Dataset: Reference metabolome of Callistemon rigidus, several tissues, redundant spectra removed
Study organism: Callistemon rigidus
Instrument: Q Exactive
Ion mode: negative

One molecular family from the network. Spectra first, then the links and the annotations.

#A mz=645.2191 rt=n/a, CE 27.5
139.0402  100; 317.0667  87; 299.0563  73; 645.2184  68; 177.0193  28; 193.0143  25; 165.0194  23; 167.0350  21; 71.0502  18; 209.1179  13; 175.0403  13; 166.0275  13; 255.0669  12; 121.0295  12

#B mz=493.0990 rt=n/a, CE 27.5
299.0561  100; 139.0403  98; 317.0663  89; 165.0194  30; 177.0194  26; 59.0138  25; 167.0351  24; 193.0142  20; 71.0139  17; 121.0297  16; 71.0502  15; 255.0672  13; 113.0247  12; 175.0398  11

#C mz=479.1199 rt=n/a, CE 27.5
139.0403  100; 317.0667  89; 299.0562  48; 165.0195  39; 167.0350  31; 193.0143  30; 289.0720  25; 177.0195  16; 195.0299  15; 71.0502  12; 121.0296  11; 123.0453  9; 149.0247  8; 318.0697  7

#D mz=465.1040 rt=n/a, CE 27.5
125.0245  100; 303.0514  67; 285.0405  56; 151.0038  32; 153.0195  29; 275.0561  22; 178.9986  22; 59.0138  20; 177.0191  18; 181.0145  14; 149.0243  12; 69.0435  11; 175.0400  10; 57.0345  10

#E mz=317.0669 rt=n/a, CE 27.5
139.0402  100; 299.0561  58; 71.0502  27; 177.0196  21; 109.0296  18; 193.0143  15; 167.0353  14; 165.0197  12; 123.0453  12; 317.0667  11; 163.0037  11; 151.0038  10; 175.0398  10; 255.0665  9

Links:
C = D +CH2 (14.0159)
A = C +C10H14O2 (166.0992)
B = C +O -H2 (13.9791)
C = E +C6H10O5 (162.0530)

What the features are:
D: Losses: C6H10O5 (an anhydrohexose) to 303.0514, C6H12O6 (a hexose) to 285.0405. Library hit: Taxifolin 7-glucoside; C21H22O12; [M-H]-; O=C1c2c(O)cc(OC3OC(CO)C(O)C(O)C3O)cc2OC(c2ccc(O)c(O)c2)C1O. Stereochemistry is not determined.
C: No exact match. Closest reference: Taxifolin 7-glucoside, O=C1c2c(O)cc(OC3OC(CO)C(O)C(O)C3O)cc2OC(c2ccc(O)c(O)c2)C1O ([M-H]- 465.1038), shifted by +14.0157 (+CH2). That gives C22H24O12 ([M-H]-). Suggests one more CH2 (methylated form or homolog).
A: Likely formula C32H38O14 ([M-H]-, ion C32H37O14-).
B: Likely formula C22H22O13 ([M-H]-, ion C22H21O13-).
E: Formula C16H14O7, ion [M-H]-. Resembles 2-(3,4-dihydroxyphenyl)-3,5,7-trihydroxy-6-methyl-2,3-dihydrochromen-4-one (c12c(cc(O)c(C)c1O)OC(c1ccc(O)c(O)c1)C(O)C2=O) but not peak for peak; possibly an isomer.
